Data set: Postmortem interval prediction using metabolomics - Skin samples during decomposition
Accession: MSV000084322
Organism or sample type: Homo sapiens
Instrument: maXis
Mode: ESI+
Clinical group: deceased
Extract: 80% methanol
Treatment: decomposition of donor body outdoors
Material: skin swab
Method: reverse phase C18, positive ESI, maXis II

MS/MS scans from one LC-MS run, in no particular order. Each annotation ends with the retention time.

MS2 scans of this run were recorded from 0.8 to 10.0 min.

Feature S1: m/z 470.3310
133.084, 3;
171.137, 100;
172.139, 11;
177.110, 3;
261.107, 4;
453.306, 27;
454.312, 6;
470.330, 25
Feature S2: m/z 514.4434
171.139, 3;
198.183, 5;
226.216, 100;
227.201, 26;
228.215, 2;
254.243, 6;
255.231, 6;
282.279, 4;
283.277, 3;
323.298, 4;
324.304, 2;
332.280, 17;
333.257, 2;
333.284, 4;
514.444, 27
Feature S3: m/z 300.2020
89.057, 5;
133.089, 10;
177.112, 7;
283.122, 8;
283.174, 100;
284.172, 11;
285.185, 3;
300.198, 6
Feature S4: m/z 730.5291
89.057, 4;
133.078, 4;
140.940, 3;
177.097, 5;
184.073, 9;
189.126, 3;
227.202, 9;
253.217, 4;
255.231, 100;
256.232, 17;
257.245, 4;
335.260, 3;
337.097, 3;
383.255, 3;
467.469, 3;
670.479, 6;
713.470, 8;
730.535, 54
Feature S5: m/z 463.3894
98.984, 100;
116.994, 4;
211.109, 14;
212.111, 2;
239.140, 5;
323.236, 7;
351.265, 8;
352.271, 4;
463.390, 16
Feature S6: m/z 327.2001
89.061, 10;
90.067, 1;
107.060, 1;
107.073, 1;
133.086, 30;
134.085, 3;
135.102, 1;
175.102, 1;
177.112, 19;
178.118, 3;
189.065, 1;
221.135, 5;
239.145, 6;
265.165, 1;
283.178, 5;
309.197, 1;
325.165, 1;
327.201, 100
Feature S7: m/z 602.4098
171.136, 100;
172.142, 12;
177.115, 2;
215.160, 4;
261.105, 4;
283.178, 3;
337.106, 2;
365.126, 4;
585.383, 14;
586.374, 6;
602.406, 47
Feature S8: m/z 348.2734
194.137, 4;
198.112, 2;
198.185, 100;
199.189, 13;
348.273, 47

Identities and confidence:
S1 (470.3310): Likely formula C22H44O9 ([M+NH4]+, ion C22H48NO9+). Likely class: Fatty Acyls. Retention 4.94 min.
Candidates for C22H44O9 [M+NH4]+, with the chance of each: CCCCCCCC(=O)OCCOCCOCCOCCOCCOCCOCCO, p=0.49 | CCCCC(CC)C(=O)OCCOCCOCCOCCOCCOCCOCCO, p=0.25 | other, p=0.26
S2 (514.4434): Likely formula C30H59NO5 ([M+H]+, ion C30H60NO5+). Confidence 0.93. Retention 8.64 min.
Candidates for C30H59NO5 [M+H]+, with the chance of each: CCCCCCCCCCCC(=O)NCCOCCOCCOC(=O)CCCCCCCCCCC (in silico), p=0.16 | other, p=0.84
S3 (300.2020): [M+NH4]+ of C12H26O7: Hexaethylene glycol, OCCOCCOCCOCCOCCOCCO. Likely class: Organooxygen compounds. Confidence 0.92. Retention 2.11 min.
Candidates for C12H26O7 [M+NH4]+, with the chance of each: Hexaethylene glycol, OCCOCCOCCOCCOCCOCCO, p=0.92 | other, p=0.08
S4 (730.5291): Composition C36H76NO13+; not identified further. This ion alone may not settle the call. Retention 6.91 min.
S5 (463.3894): Likely formula C26H55O4P ([M+H]+, ion C26H56O4P+). Likely class: Organic phosphoric acids and derivatives. Retention 9.55 min.
Candidates for C26H55O4P [M+H]+, with the chance of each: decyl dioctyl phosphate, CCCCCCCCCCOP(=O)(OCCCCCCCC)OCCCCCCCC, p=0.46 | decyl bis(6-methylheptyl) phosphate, CCCCCCCCCCOP(=O)(OCCCCCC(C)C)OCCCCCC(C)C, p=0.08 | bis(2-ethylhexyl) 8-methylnonyl phosphate, CCCCC(CC)COP(=O)(OCCCCCCCC(C)C)OCC(CC)CCCC, p=0.03 | CCCCCCCCCCOP(=O)(OCC(CC)CCCC)OCC(CC)CCCC (in silico), p=0.03 | other, p=0.40
S6 (327.2001): [M+H]+ of C14H30O8: heptaethylene glycol, OCCOCCOCCOCCOCCOCCOCCO. Likely class: Organooxygen compounds. Confidence 0.94. Retention 2.27 min.
Candidates for C14H30O8 [M+H]+, with the chance of each: heptaethylene glycol, OCCOCCOCCOCCOCCOCCOCCO, p=0.94 | other, p=0.06
S7 (602.4098): Likely formula C28H56O12 ([M+NH4]+, ion C28H60NO12+). Retention 5.01 min.
Candidates for C28H56O12 [M+NH4]+, with the chance of each: CCCCC(CC)C(=O)OCCOCCOCCOCCOCCOCCOCCOCCOCCOCCO, p=0.30 | CCCCCCCC(=O)OCCOCCOCCOCCOCCOCCOCCOCCOCCOCCO, p=0.28 | other, p=0.42
S8 (348.2734): Likely formula C18H37NO5 ([M+H]+, ion C18H38NO5+). Retention 4.67 min.
Candidates for C18H37NO5 [M+H]+, with the chance of each: CCCCCCCCCC(=O)NCCOCCOCCOCCO (in silico), p=0.23 | other, p=0.77
